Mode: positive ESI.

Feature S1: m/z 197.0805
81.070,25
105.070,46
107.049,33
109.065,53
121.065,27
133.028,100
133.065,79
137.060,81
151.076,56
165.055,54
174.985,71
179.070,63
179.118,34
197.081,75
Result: Ion formula C10H13O4+; adduct and structure open. Retention time: 0.9 min.
Annotated peaks: 81.070 = C6H9+ (loss of C4H4O4); 105.070 = C8H9+ (loss of C2H4O4); 107.049 = C7H7O+ (loss of C3H6O3); 109.065 = C7H9O+ (loss of C3H4O3); 121.065 = C8H9O+ (loss of C2H4O3); 133.028 = C8H5O2+ (loss of C2H8O2); 133.065 = C9H9O+ (loss of CH2O2 + H2O); 137.060 = C8H9O2+ (loss of C2H4O2); 151.076 = C9H11O2+ (loss of CH2O2); 165.055 = C9H9O3+ (loss of CH4O); 179.070 = C10H11O3+ (loss of H2O); 197.081 = C10H13O4+ precursor

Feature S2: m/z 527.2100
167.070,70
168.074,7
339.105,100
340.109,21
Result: Not annotated. Retention time: 0.6 min.

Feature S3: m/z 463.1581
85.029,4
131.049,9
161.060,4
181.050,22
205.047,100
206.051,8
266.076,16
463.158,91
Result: C21H28NaO10+; most likely C21H28O10 as [M+Na]+. No structure assigned. Retention time: 1.9 min.
Structure candidates for C21H28O10 [M+Na]+, most likely first: 20% COc1cc(C(O)C(CO)Oc2c(OC)cc(C(O)C(O)CO)cc2OC)ccc1O; 80% other
Annotated peaks: 85.029 = C4H5O2+; 131.049 = C9H7O+; 161.060 = C10H9O2+; 181.050 = C9H9O4+; 205.047 = C9H10NaO4+; 266.076 = C11H15NaO6+•; 463.158 = C21H28NaO10+ precursor

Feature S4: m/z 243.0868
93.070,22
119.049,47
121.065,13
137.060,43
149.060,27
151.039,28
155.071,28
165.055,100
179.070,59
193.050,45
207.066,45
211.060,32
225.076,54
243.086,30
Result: C11H15O6+; most likely C11H14O6 as [M+H]+. No structure assigned. Retention time: 1.1 min.
Structure candidates for C11H14O6 [M+H]+, most likely first: 7% COC(=O)C1=COC(O)C2C(C)OC(=O)CC12; 4% COC(=O)C1=COC(O)C2C1C(O)C1OC12C; 89% other
Annotated peaks: 93.070 = C7H9+ (loss of C4H6O6); 119.049 = C8H7O+ (loss of C3H8O5); 121.065 = C8H9O+ (loss of C3H6O5); 137.060 = C8H9O2+ (loss of C3H6O4); 149.060 = C9H9O2+ (loss of C2H6O4); 151.039 = C8H7O3+ (loss of C3H8O3); 155.071 = C8H11O3+ (loss of C3H4O3); 165.055 = C9H9O3+ (loss of C2H6O3); 179.070 = C10H11O3+ (loss of CH2O2 + H2O); 193.050 = C10H9O4+ (loss of CH6O2); 207.066 = C11H11O4+ (loss of 2 H2O); 211.060 = C10H11O5+ (loss of CH4O); 225.076 = C11H13O5+ (loss of H2O); 243.086 = C11H15O6+ precursor

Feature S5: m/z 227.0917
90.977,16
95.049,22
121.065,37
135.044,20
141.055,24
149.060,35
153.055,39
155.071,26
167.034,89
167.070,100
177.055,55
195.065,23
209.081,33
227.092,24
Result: Ion formula C11H15O5+; adduct and structure open. Retention time: 1.6 min.
Annotated peaks: 95.049 = C6H7O+ (loss of C5H8O4); 121.065 = C8H9O+ (loss of C3H6O4); 135.044 = C8H7O2+ (loss of C3H8O3); 141.055 = C7H9O3+ (loss of C4H6O2); 149.060 = C9H9O2+ (loss of C2H6O3); 153.055 = C8H9O3+ (loss of C3H6O2); 155.071 = C8H11O3+ (loss of C3H4O2); 167.034 = C8H7O4+ (loss of C3H8O); 167.070 = C9H11O3+ (loss of C2H4O2); 177.055 = C10H9O3+ (loss of CH6O2); 195.065 = C10H11O4+ (loss of CH4O); 209.081 = C11H13O4+ (loss of H2O); 227.092 = C11H15O5+ precursor

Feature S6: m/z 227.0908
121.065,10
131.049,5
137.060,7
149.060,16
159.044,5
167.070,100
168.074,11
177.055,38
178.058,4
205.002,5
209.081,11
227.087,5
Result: Ion formula C11H15O5+; adduct and structure open. Retention time: 0.5 min.
Annotated peaks: 121.065 = C8H9O+ (loss of C3H6O4); 131.049 = C9H7O+ (loss of C2H8O4); 137.060 = C8H9O2+ (loss of C3H6O3); 149.060 = C9H9O2+ (loss of C2H6O3); 159.044 = C10H7O2+ (loss of CH8O3); 167.070 = C9H11O3+ (loss of C2H4O2); 177.055 = C10H9O3+ (loss of CH6O2); 209.081 = C11H13O4+ (loss of H2O)

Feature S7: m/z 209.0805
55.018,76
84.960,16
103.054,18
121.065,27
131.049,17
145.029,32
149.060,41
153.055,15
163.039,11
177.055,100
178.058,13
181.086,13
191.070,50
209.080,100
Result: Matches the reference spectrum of Sinapaldehyde. Formula C11H12O4, ion [M+H]+, structure C(=O)C=Cc1cc(OC)c(O)c(OC)c1. Retention time: 2.1 min.
Annotated peaks: 55.018 = C3H3O+ (loss of C8H10O3); 103.054 = C8H7+ (loss of C3H6O4); 121.065 = C8H9O+ (loss of C3H4O3); 131.049 = C9H7O+ (loss of C2H6O3); 145.029 = C9H5O2+ (loss of C2H8O2); 149.060 = C9H9O2+ (loss of C2H4O2); 153.055 = C8H9O3+ from *c1cc(OC)c(O)c(OC)c1; 177.055 = C10H9O3+ feruloyl acylium; 191.070 = C11H11O3+ (loss of H2O); 209.080 = C11H13O4+ precursor

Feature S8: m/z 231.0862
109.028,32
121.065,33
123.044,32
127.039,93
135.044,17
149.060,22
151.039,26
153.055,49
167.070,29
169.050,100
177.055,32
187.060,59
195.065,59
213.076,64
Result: Ion formula C10H15O6+; adduct and structure open. Retention time: 0.7 min.
Annotated peaks: 109.028 = C6H5O2+ (loss of C4H10O4); 121.065 = C8H9O+ (loss of C2H6O5); 123.044 = C7H7O2+ (loss of C3H8O4); 127.039 = C6H7O3+ (loss of C4H8O3); 135.044 = C8H7O2+ (loss of C2H8O4); 149.060 = C9H9O2+ (loss of CH6O4); 151.039 = C8H7O3+ (loss of C2H8O3); 153.055 = C8H9O3+ (loss of C2H6O3); 167.070 = C9H11O3+ (loss of CH2O2 + H2O); 169.050 = C8H9O4+ (loss of C2H6O2); 177.055 = C10H9O3+ (loss of 3 H2O); 187.060 = C8H11O5+ (loss of C2H4O); 195.065 = C10H11O4+ (loss of 2 H2O); 213.076 = C10H13O5+ (loss of H2O)

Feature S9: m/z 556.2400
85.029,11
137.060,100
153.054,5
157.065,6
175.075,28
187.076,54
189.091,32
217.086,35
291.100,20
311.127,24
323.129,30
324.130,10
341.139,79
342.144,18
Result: COc1cc(C(O)C2COC(c3ccc(OC4OC(CO)C(O)C(O)C4O)c(OC)c3)C2CO)ccc1O or a close isomer (C26H34O12, [M+NH4]+). Class: Lignan glycosides. Retention time: 1.7 min.
Structure candidates for C26H34O12 [M+NH4]+, most likely first: 8% olivil 4-O-glucopyranoside, COc1cc(CC2(O)COC(c3ccc(OC4OC(CO)C(O)C(O)C4O)c(OC)c3)C2CO)ccc1O; 8% COc1cc(C(O)C2COC(c3ccc(OC4OC(CO)C(O)C(O)C4O)c(OC)c3)C2CO)ccc1O; 6% Olivil 4'-O-glucoside, COc1cc(C2OCC(O)(Cc3ccc(OC4OC(CO)C(O)C(O)C4O)c(OC)c3)C2CO)ccc1O; 5% COc1cc2c(cc1O)CC(O)(CO)C(CO)C2c1ccc(OC2OC(CO)C(O)C(O)C2O)c(OC)c1; 4% Tanegoside (Not validated), COc1cc(C2OCC(C(OC3OC(CO)C(O)C(O)C3O)c3ccc(O)c(OC)c3)C2CO)ccc1O; 69% other
Annotated peaks: 85.029 = C4H5O2+; 137.060 = C8H9O2+; 153.054 = C8H9O3+; 157.065 = C11H9O+; 175.075 = C11H11O2+; 187.076 = C12H11O2+; 189.091 = C12H13O2+; 217.086 = C13H13O3+

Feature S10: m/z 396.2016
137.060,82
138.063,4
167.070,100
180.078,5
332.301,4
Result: C20H30NO7+; most likely C20H26O7 as [M+NH4]+. No structure assigned. Retention time: 1.7 min.
Annotated peaks: 137.060 = C8H9O2+; 167.070 = C9H11O3+

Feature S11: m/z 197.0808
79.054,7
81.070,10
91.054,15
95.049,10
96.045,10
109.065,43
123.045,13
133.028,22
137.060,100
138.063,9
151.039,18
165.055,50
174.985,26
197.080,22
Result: Ion formula C10H13O4+; adduct and structure open. Retention time: 0.6 min.
Annotated peaks: 79.054 = C6H7+ (loss of C4H6O4); 81.070 = C6H9+ (loss of C4H4O4); 91.054 = C7H7+ (loss of C3H6O4); 95.049 = C6H7O+ (loss of C4H6O3); 109.065 = C7H9O+ (loss of C3H4O3); 123.045 = C7H7O2+ (loss of C3H6O2); 133.028 = C8H5O2+ (loss of C2H8O2); 137.060 = C8H9O2+ (loss of C2H4O2); 151.039 = C8H7O3+ (loss of C2H6O); 165.055 = C9H9O3+ (loss of CH4O); 197.080 = C10H13O4+ precursor

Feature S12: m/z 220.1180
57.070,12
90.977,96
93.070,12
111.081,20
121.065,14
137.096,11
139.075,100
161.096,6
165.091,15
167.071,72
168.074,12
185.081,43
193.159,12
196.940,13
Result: C9H18NO5+; most likely C9H14O5 as [M+NH4]+. No structure assigned. Retention time: 0.9 min.
Annotated peaks: 57.070 = C4H9+ (loss of C5H9NO5); 93.070 = C7H9+ (loss of C2H9NO5); 111.081 = C7H11O+ (loss of C2H7NO4); 121.065 = C8H9O+ (loss of CH9NO4); 139.075 = C8H11O2+ (loss of CH7NO3); 167.071 = C9H11O3+ (loss of 2 H2O + NH3); 185.081 = C9H13O4+ (loss of H2O + NH3)

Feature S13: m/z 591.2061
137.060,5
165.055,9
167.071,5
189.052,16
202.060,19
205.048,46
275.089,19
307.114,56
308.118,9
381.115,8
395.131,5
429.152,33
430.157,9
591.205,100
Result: C27H36NaO13+; most likely C27H36O13 as [M+Na]+. No structure assigned. Retention time: 2.1 min.
Annotated peaks: 137.060 = C8H9O2+; 165.055 = C9H9O3+; 167.071 = C9H11O3+; 189.052 = C9H10NaO3+; 202.060 = C10H11NaO3+•; 205.048 = C9H10NaO4+; 275.089 = C13H16NaO5+; 307.114 = C14H20NaO6+; 381.115 = C16H22NaO9+; 395.131 = C17H24NaO9+ (loss of C10H12O4); 429.152 = C21H26NaO8+ (loss of C6H10O5); 591.205 = C27H36NaO13+ precursor

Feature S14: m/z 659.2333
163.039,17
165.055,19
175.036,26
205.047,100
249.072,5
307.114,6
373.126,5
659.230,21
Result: Unknown. Retention time: 2.1 min.

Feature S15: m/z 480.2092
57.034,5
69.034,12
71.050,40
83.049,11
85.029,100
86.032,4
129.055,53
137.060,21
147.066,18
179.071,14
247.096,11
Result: [M+NH4]+, C20H30O12, CC1OC(OC2C(O)C(CO)OC(OCCc3ccc(O)c(O)c3)C2O)C(O)C(O)C1O, Verbasoside [level 2] Stereochemistry is not determined. Compound class: Organic oxygen compounds > Organooxygen compounds. Retention time: 1.0 min.
Annotated peaks: 69.034 = C4H5O+; 71.050 = C4H7O+; 83.049 = C5H7O+; 85.029 = C4H5O2+; 129.055 = C6H9O3+; 137.060 = C8H9O2+; 147.066 = C6H11O4+; 179.071 = C10H11O3+; 247.096 = C14H15O4+

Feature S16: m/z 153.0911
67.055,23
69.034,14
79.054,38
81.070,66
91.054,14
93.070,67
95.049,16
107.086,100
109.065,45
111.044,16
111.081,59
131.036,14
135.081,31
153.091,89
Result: Ion formula C9H13O2+; adduct and structure open. Retention time: 1.8 min.
Annotated peaks: 67.055 = C5H7+ (loss of C4H6O2); 69.034 = C4H5O+ (loss of C5H8O); 79.054 = C6H7+ (loss of C3H6O2); 81.070 = C6H9+ (loss of C3H4O2); 91.054 = C7H7+ (loss of C2H6O2); 93.070 = C7H9+ (loss of C2H4O2); 95.049 = C6H7O+ (loss of C3H6O); 107.086 = C8H11+ (loss of CH2O2); 109.065 = C7H9O+ (loss of C2H4O); 111.044 = C6H7O2+ (loss of C3H6); 111.081 = C7H11O+ (loss of C2H2O); 135.081 = C9H11O+ (loss of H2O); 153.091 = C9H13O2+ precursor

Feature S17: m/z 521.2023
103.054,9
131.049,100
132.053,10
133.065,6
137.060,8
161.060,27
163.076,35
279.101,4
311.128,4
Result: Ion formula C26H33O11+; adduct and structure open. Retention time: 1.9 min.
Annotated peaks: 103.054 = C8H7+; 131.049 = C9H7O+; 133.065 = C9H9O+; 137.060 = C8H9O2+; 161.060 = C10H9O2+; 163.076 = C10H11O2+; 279.101 = C18H15O3+; 311.128 = C19H19O4+

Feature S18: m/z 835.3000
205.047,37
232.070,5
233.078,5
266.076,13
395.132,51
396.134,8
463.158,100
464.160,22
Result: Unknown. Retention time: 1.7 min.

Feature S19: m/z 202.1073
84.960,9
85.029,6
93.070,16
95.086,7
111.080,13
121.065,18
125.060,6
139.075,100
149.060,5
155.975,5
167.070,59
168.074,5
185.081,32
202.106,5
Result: Ion formula C9H16NO4+; adduct and structure open. Retention time: 0.8 min.
Annotated peaks: 85.029 = C4H5O2+ (loss of C5H11NO2); 93.070 = C7H9+ (loss of C2H7NO4); 95.086 = C7H11+ (loss of C2H5NO4); 111.080 = C7H11O+ (loss of C2H5NO3); 121.065 = C8H9O+ (loss of CH7NO3); 125.060 = C7H9O2+ (loss of C2H7NO2); 139.075 = C8H11O2+ (loss of CH5NO2); 149.060 = C9H9O2+ (loss of 2 H2O + NH3); 167.070 = C9H11O3+ (loss of H2O + NH3); 185.081 = C9H13O4+ (loss of NH3); 202.106 = C9H16NO4+ precursor

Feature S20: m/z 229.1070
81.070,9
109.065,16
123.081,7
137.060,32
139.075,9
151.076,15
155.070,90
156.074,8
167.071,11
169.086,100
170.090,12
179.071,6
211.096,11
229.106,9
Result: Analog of 1-(2-hydroxy-4,6-dimethoxyphenyl)-2-methoxyethan-1-one (COCC(=O)c1c(O)cc(OC)cc1OC); mass difference +2.0157, +H2. So [M+H]+ of C11H16O5. The link is tentative. Retention time: 1.0 min.
Annotated peaks: 81.070 = C6H9+ (loss of C5H8O5); 109.065 = C7H9O+ (loss of C4H8O4); 123.081 = C8H11O+ (loss of C3H6O4); 137.060 = C8H9O2+ (loss of C3H8O3); 139.075 = C8H11O2+ (loss of C3H6O3); 151.076 = C9H11O2+ (loss of C2H6O3); 155.070 = C8H11O3+ (loss of C3H6O2); 167.071 = C9H11O3+ (loss of C2H6O2); 169.086 = C9H13O3+ (loss of C2H4O2); 211.096 = C11H15O4+ (loss of H2O); 229.106 = C11H17O5+ precursor

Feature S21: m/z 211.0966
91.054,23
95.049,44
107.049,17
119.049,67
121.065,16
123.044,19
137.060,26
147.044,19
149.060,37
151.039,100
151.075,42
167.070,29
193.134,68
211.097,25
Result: Ion formula C11H15O4+; adduct and structure open. Retention time: 1.8 min.
Annotated peaks: 91.054 = C7H7+ (loss of C4H8O4); 95.049 = C6H7O+ (loss of C5H8O3); 107.049 = C7H7O+ (loss of C4H8O3); 119.049 = C8H7O+ (loss of C3H8O3); 121.065 = C8H9O+ (loss of C3H6O3); 123.044 = C7H7O2+ (loss of C4H8O2); 137.060 = C8H9O2+ (loss of C3H6O2); 147.044 = C9H7O2+ (loss of C2H8O2); 149.060 = C9H9O2+ (loss of C2H6O2); 151.039 = C8H7O3+ (loss of C3H8O); 151.075 = C9H11O2+ (loss of C2H4O2); 167.070 = C9H11O3+ (loss of C2H4O); 211.097 = C11H15O4+ precursor

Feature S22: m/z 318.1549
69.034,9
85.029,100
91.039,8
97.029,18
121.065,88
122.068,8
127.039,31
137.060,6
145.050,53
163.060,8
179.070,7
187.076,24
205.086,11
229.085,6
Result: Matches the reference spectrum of Salidroside. Formula C14H20O7, ion [M+NH4]+, structure C(COC1OC(CO)C(O)C(O)C1O)c1ccc(O)cc1. The spectrum does not separate it from 2-[4-(2-hydroxyethyl)phenoxy]-6-(hydroxymethyl)oxane-3,4,5-triol (OCCc1ccc(OC2OC(CO)C(O)C(O)C2O)cc1). Retention time: 1.2 min.
Annotated peaks: 69.034 = C4H5O+; 85.029 = C4H5O2+; 91.039 = C3H7O3+; 97.029 = C5H5O2+; 121.065 = C8H9O+ (loss of C6H15NO6); 127.039 = C6H7O3+ (loss of C8H17NO4); 145.050 = C6H9O4+ (loss of C8H15NO3); 163.060 = C6H11O5+ (loss of C8H13NO2); 187.076 = C12H11O2+ (loss of C2H13NO5); 205.086 = C12H13O3+ (loss of C2H11NO4); 229.085 = C14H13O3+ (loss of H11NO4)

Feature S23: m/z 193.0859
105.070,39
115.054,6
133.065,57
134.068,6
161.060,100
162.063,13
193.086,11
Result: Ion formula C11H13O3+; adduct and structure open. Class: Phenols. Retention time: 1.8 min.
Annotated peaks: 105.070 = C8H9+ (loss of C3H4O3); 115.054 = C9H7+ (loss of C2H6O3); 133.065 = C9H9O+ (loss of C2H4O2); 161.060 = C10H9O2+ (loss of CH4O); 193.086 = C11H13O3+ precursor

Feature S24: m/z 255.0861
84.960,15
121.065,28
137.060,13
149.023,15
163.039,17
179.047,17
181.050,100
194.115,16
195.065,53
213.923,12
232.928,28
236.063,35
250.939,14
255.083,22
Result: C12H15O6+; most likely C12H14O6 as [M+H]+. No structure assigned. Retention time: 1.6 min.
Annotated peaks: 121.065 = C8H9O+ (loss of C4H6O5); 137.060 = C8H9O2+ (loss of C4H6O4); 149.023 = C8H5O3+ (loss of C4H10O3); 163.039 = C9H7O3+ (loss of C3H8O3); 181.050 = C9H9O4+ (loss of C3H6O2); 195.065 = C10H11O4+ (loss of C2H4O2)

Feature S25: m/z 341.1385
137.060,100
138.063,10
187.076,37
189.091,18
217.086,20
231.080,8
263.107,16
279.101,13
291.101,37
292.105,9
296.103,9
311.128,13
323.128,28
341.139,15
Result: Ion formula C20H21O5+; adduct and structure open. Retention time: 2.0 min.
Annotated peaks: 137.060 = C8H9O2+; 187.076 = C12H11O2+ (loss of C8H10O3); 189.091 = C12H13O2+ (loss of C8H8O3); 217.086 = C13H13O3+ (loss of C7H8O2); 231.080 = C17H11O+ (loss of C3H10O4); 263.107 = C18H15O2+ (loss of C2H6O3); 279.101 = C18H15O3+ (loss of C2H6O2); 291.101 = C19H15O3+ (loss of CH6O2); 311.128 = C19H19O4+ (loss of CH2O); 323.128 = C20H19O4+ (loss of H2O); 341.139 = C20H21O5+ precursor

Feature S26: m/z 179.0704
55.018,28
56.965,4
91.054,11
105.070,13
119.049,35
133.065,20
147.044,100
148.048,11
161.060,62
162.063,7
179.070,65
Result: Level 2: Coniferyl aldehyde | C10H10O3 | [M+H]+ | COc1cc(C=CC=O)ccc1O Regioisomers cannot be ruled out by MS2. Retention time: 1.9 min.
Annotated peaks: 55.018 = C3H3O+ (loss of C7H8O2); 91.054 = C7H7+ benzyl/tropylium; 105.070 = C8H9+ (loss of C2H2O3); 119.049 = C8H7O+ (loss of C2H4O2); 133.065 = C9H9O+ (loss of CH2O2); 147.044 = C9H7O2+ coumaroyl acylium; 161.060 = C10H9O2+ (loss of H2O); 179.070 = C10H11O3+ precursor

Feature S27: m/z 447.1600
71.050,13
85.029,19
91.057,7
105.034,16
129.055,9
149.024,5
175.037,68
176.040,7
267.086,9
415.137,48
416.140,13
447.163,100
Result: C21H28NaO9+; most likely C21H28O9 as [M+Na]+. No structure assigned. Retention time: 1.8 min.
Structure candidates for C21H28O9 [M+Na]+, most likely first: 10% COc1cc(C(OC)C(CO)Oc2ccc(C(O)C(O)CO)cc2OC)ccc1O; 90% other
Annotated peaks: 71.050 = C4H7O+; 85.029 = C4H5O2+; 105.034 = C7H5O+; 129.055 = C6H9O3+; 149.024 = C8H5O3+; 175.037 = C8H8NaO3+; 267.086 = C13H15O6+ (loss of C8H13NaO3); 415.137 = C20H24NaO8+ (loss of CH4O); 447.163 = C21H28NaO9+ precursor

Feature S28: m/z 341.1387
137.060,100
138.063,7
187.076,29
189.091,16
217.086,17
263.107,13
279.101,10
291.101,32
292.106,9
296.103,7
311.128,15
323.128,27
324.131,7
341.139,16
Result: Ion formula C20H21O5+; adduct and structure open. Retention time: 1.7 min.
Annotated peaks: 137.060 = C8H9O2+; 187.076 = C12H11O2+ (loss of C8H10O3); 189.091 = C12H13O2+ (loss of C8H8O3); 217.086 = C13H13O3+ (loss of C7H8O2); 263.107 = C18H15O2+ (loss of C2H6O3); 279.101 = C18H15O3+ (loss of C2H6O2); 291.101 = C19H15O3+ (loss of CH6O2); 311.128 = C19H19O4+ (loss of CH2O); 323.128 = C20H19O4+ (loss of H2O); 341.139 = C20H21O5+ precursor

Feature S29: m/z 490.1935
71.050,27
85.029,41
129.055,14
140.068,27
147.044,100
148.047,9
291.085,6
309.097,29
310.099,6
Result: C21H32NO12+; most likely C21H28O12 as [M+NH4]+. No structure assigned. Class: Cinnamic acids and derivatives. Retention time: 1.8 min.
Annotated peaks: 71.050 = C4H7O+; 85.029 = C4H5O2+; 129.055 = C6H9O3+; 147.044 = C9H7O2+; 309.097 = C15H17O7+ (loss of C6H15NO5)

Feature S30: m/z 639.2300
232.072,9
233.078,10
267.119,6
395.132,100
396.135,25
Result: Unassigned. Retention time: 1.8 min.

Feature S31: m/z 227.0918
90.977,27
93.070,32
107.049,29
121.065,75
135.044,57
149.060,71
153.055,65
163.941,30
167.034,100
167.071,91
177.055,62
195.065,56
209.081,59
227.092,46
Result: Ion formula C11H15O5+; adduct and structure open. Retention time: 1.4 min.
Annotated peaks: 93.070 = C7H9+ (loss of C4H6O5); 107.049 = C7H7O+ (loss of C4H8O4); 121.065 = C8H9O+ (loss of C3H6O4); 135.044 = C8H7O2+ (loss of C3H8O3); 149.060 = C9H9O2+ (loss of C2H6O3); 153.055 = C8H9O3+ (loss of C3H6O2); 167.034 = C8H7O4+ (loss of C3H8O); 167.071 = C9H11O3+ (loss of C2H4O2); 177.055 = C10H9O3+ (loss of CH6O2); 195.065 = C10H11O4+ (loss of CH4O); 209.081 = C11H13O4+ (loss of H2O); 227.092 = C11H15O5+ precursor

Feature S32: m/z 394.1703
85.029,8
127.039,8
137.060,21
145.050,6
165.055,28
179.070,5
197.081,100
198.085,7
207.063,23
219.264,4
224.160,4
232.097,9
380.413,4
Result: C16H28NO10+; most likely C16H24O10 as [M+NH4]+. No structure assigned. Retention time: 0.6 min.
Structure candidates for C16H24O10 [M+NH4]+, most likely first: 6% Guaiacylglycerol 2-glucoside, COc1cc(C(O)C(CO)OC2OC(CO)C(O)C(O)C2O)ccc1O; 6% COc1cc(C(O)C(O)CO)ccc1OC1OC(CO)C(O)C(O)C1O; 88% other
Annotated peaks: 85.029 = C4H5O2+; 127.039 = C6H7O3+; 137.060 = C8H9O2+; 145.050 = C6H9O4+; 165.055 = C9H9O3+; 179.070 = C10H11O3+; 197.081 = C10H13O4+ (loss of C6H15NO6); 232.097 = C13H14NO3+ (loss of C3H14O7)

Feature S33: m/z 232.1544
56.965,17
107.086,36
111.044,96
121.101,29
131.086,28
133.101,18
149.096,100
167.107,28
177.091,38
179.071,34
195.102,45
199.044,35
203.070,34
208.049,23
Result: C11H22NO4+; most likely C11H18O4 as [M+NH4]+. No structure assigned. Retention time: 1.9 min.
Annotated peaks: 107.086 = C8H11+ (loss of C3H11NO4); 111.044 = C6H7O2+ (loss of C5H15NO2); 121.101 = C9H13+ (loss of C2H9NO4); 131.086 = C10H11+ (loss of CH11NO4); 133.101 = C10H13+ (loss of CH9NO4); 149.096 = C10H13O+ (loss of CH9NO3); 167.107 = C10H15O2+ (loss of CH7NO2)

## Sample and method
Acquired on: Q Exactive
Study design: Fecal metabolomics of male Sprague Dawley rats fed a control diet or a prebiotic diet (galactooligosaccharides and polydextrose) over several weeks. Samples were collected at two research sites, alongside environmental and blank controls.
Material: bedding
Run type: medium control
Title: ONR RatStudy
Keywords: Sleep Deprivation
